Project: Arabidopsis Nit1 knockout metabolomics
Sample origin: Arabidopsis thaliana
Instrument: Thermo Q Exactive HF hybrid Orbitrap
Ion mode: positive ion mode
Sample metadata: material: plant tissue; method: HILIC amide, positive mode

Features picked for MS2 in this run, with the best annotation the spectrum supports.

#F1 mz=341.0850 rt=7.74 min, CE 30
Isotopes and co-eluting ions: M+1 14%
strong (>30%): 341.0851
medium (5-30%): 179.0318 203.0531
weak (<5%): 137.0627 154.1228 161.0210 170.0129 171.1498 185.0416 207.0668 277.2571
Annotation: Ion C13H18NaO9+, likely [M+Na]+ of C13H18O9; structure open.
Assigned peaks: m/z 161.0210 C7H6NaO3+; m/z 179.0318 C7H8NaO4+; m/z 185.0416 C6H10NaO5+; m/z 203.0531 C6H12NaO6+; m/z 341.0851 C13H18NaO9+ (precursor)

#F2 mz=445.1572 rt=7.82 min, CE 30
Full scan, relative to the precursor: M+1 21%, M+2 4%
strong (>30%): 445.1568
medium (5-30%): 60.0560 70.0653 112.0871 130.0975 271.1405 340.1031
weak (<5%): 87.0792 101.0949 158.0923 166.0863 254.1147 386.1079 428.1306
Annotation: Best ion formula, uncertain: C17H25N4O10+.
Assigned peaks: m/z 70.0653 C4H8N+; m/z 112.0871 C5H10N3+; m/z 130.0975 C5H12N3O+; m/z 158.0923 C6H12N3O2+; m/z 166.0863 C9H12NO2+; m/z 254.1147 C11H16N3O4+; m/z 271.1405 C11H19N4O4+; m/z 340.1031 C15H18NO8+; m/z 386.1079 C16H20NO10+ loss of CH5N3; m/z 428.1306 C17H22N3O10+ loss of NH3; m/z 445.1568 C17H25N4O10+ (precursor)

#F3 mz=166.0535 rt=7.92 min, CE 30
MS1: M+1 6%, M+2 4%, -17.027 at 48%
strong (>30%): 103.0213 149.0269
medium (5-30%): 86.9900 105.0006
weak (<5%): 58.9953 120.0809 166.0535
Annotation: Composition C5H12NO3S+; not identified further.
Assigned peaks: m/z 86.9900 C3H3OS+ loss of C2H9NO2; m/z 103.0213 C4H7OS+ loss of CH5NO2; m/z 105.0006 C3H5O2S+ loss of C2H7NO; m/z 149.0269 C5H9O3S+ loss of NH3; m/z 166.0535 C5H12NO3S+ (precursor)

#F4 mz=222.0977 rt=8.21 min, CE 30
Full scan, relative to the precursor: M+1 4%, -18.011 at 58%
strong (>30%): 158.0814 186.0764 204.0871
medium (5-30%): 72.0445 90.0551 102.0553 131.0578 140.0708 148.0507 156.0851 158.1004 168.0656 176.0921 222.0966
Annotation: Ion C8H16NO6+, likely [M+H]+ of C8H15NO6; structure open.
Assigned peaks: m/z 72.0445 C3H6NO+; m/z 90.0551 C3H8NO2+; m/z 102.0553 C4H8NO2+; m/z 140.0708 C7H10NO2+ loss of CH6O4; m/z 158.0814 C7H12NO3+ loss of CH2O2 + H2O; m/z 168.0656 C8H10NO3+ loss of 3 H2O; m/z 176.0921 C7H14NO4+ loss of CH2O2; m/z 186.0764 C8H12NO4+ loss of 2 H2O; m/z 204.0871 C8H14NO5+ loss of H2O; m/z 222.0966 C8H16NO6+ (precursor)

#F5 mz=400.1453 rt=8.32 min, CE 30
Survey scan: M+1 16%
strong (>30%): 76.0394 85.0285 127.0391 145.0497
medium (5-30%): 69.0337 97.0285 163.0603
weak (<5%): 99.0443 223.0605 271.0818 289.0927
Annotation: Ion C14H26NO12+, likely [M+H]+ of C14H25NO12; structure open.
Assigned peaks: m/z 69.0337 C4H5O+; m/z 76.0394 C2H6NO2+; m/z 85.0285 C4H5O2+; m/z 97.0285 C5H5O2+; m/z 127.0391 C6H7O3+; m/z 145.0497 C6H9O4+; m/z 163.0603 C6H11O5+

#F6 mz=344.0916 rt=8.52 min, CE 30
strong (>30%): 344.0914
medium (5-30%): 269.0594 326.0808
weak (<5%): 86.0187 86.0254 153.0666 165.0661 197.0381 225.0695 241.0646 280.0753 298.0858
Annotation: Ion C13H18N3O6S+, likely [M+H]+ of C13H17N3O6S; structure open.
Assigned peaks: m/z 165.0661 C8H9N2O2+; m/z 197.0381 C8H9N2O2S+; m/z 225.0695 C10H13N2O2S+; m/z 241.0646 C10H13N2O3S+; m/z 269.0594 C11H13N2O4S+ loss of C2H5NO2; m/z 280.0753 C12H14N3O3S+ loss of CH2O2 + H2O; m/z 298.0858 C12H16N3O4S+ loss of CH2O2; m/z 326.0808 C13H16N3O5S+ loss of H2O; m/z 344.0914 C13H18N3O6S+ (precursor)

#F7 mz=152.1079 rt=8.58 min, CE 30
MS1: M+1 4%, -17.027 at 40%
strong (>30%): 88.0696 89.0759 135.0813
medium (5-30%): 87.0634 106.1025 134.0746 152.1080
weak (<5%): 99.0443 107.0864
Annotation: No confident match or formula.

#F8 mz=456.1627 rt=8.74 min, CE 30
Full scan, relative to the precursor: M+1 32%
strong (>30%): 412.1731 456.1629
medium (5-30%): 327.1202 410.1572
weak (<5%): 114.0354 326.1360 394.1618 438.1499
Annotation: Composition C20H22N7O6+; not identified further. Class: Pteridines and derivatives.
Assigned peaks: m/z 327.1202 C15H15N6O3+; m/z 394.1618 C19H20N7O3+ loss of CH2O3; m/z 410.1572 C19H20N7O4+ loss of CH2O2; m/z 412.1731 C19H22N7O4+ loss of CO2; m/z 456.1629 C20H22N7O6+ (precursor)

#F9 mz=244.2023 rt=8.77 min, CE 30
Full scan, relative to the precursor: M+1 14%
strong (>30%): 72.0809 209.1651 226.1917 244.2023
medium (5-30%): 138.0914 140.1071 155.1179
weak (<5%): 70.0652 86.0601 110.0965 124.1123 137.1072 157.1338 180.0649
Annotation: Ion C12H26N3O2+, likely [M+H]+ of C12H25N3O2; structure open.
Assigned peaks: m/z 72.0809 C4H10N+; m/z 140.1071 C8H14NO+; m/z 155.1179 C8H15N2O+ loss of C4H11NO; m/z 157.1338 C8H17N2O+ loss of C4H9NO; m/z 209.1651 C12H21N2O+ loss of H2O + NH3; m/z 226.1917 C12H24N3O+ loss of H2O; m/z 244.2023 C12H26N3O2+ (precursor)

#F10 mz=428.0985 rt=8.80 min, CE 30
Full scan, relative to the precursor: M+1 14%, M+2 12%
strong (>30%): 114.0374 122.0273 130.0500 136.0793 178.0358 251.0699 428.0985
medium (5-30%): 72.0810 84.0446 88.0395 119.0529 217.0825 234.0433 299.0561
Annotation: Ion C14H26N3O6S3+, likely [M+H]+ of C14H25N3O6S3; structure open.
Assigned peaks: m/z 72.0810 C4H10N+; m/z 84.0446 C4H6NO+; m/z 88.0395 C3H6NO2+; m/z 114.0374 C5H8NS+; m/z 119.0529 C5H11OS+; m/z 122.0273 C3H8NO2S+; m/z 130.0500 C5H8NO3+; m/z 136.0793 C5H14NOS+; m/z 234.0433 C8H12NO5S+; m/z 299.0561 C9H19N2O3S3+; m/z 428.0985 C14H26N3O6S3+ (precursor)

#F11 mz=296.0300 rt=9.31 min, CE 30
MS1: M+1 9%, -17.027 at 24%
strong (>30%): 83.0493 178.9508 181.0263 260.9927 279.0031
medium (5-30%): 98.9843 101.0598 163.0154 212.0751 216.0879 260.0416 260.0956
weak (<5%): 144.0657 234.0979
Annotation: Ion C5H16NO9P2+, likely [M+NH4]+ of C5H12O9P2; structure open.
Ranked candidates for C5H12O9P2 [M+NH4]+: 3-Methyl-1,2,3,4-tetrahydroxybutane-1,3-cyclic bisphosphate, CC1(CO)OP(=O)(O)OP(=O)(O)OCC1O: 42%; O=P(O)(O)OP(=O)(O)OCC1OCCC1O: 23%; not listed: 35%
Assigned peaks: m/z 83.0493 C5H7O+; m/z 98.9843 H4O4P+; m/z 101.0598 C5H9O2+; m/z 178.9508 H5O7P2+; m/z 260.9927 C5H11O8P2+ loss of H2O + NH3; m/z 279.0031 C5H13O9P2+ loss of NH3

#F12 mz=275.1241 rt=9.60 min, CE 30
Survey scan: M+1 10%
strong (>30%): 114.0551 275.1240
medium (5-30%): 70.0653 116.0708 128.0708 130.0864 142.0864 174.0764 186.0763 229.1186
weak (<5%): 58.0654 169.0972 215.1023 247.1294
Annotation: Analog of Deoxymugineic acid (DMA) (O=C(O)C(O)CCNC(CCN1CCC1C(=O)O)C(=O)O); mass difference -30.0106, -CH2O. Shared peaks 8, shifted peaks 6. Likely C11H18N2O6, observed as [M+H]+. The formula is firmer than the structure.
Assigned peaks: m/z 70.0653 C4H8N+; m/z 114.0551 C5H8NO2+; m/z 116.0708 C5H10NO2+; m/z 128.0708 C6H10NO2+; m/z 130.0864 C6H12NO2+; m/z 142.0864 C7H12NO2+; m/z 169.0972 C8H13N2O2+; m/z 174.0764 C7H12NO4+; m/z 186.0763 C8H12NO4+ loss of C3H7NO2; m/z 215.1023 C9H15N2O4+ loss of C2H4O2; m/z 229.1186 C10H17N2O4+ loss of CH2O2; m/z 275.1240 C11H19N2O6+ (precursor)

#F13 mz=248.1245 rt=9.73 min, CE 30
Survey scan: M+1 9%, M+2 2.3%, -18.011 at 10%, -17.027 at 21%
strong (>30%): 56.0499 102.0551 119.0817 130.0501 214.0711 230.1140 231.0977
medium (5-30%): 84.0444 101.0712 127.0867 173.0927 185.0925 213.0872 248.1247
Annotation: Level 3: related to the [M+H]+ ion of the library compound, NC(CCCCNC(=O)CCC(N)C(=O)O)C(=O)O, with -C2H4 (-28.0313 Da). (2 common, 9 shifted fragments) Formula C9H17N3O5, [M+H]+. The scaffold is a hypothesis.
Assigned peaks: m/z 56.0499 C3H6N+; m/z 84.0444 C4H6NO+; m/z 101.0712 C4H9N2O+; m/z 102.0551 C4H8NO2+; m/z 119.0817 C4H11N2O2+; m/z 130.0501 C5H8NO3+; m/z 185.0925 C8H13N2O3+ loss of CH5NO2; m/z 230.1140 C9H16N3O4+ loss of H2O; m/z 231.0977 C9H15N2O5+ loss of NH3; m/z 248.1247 C9H18N3O5+ (precursor)

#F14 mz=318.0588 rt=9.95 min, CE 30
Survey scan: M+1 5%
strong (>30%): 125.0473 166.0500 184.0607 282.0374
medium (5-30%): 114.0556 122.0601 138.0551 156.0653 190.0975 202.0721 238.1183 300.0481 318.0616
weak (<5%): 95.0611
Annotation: Ion C8H17NO10P+, likely [M+H]+ of C8H16NO10P; structure open.
Assigned peaks: m/z 114.0556 C5H8NO2+; m/z 122.0601 C7H8NO+; m/z 125.0473 C6H7NO2+•; m/z 138.0551 C7H8NO2+; m/z 156.0653 C7H10NO3+; m/z 166.0500 C8H8NO3+; m/z 282.0374 C8H13NO8P+ loss of 2 H2O; m/z 300.0481 C8H15NO9P+ loss of H2O; m/z 318.0616 C8H17NO10P+ (precursor)
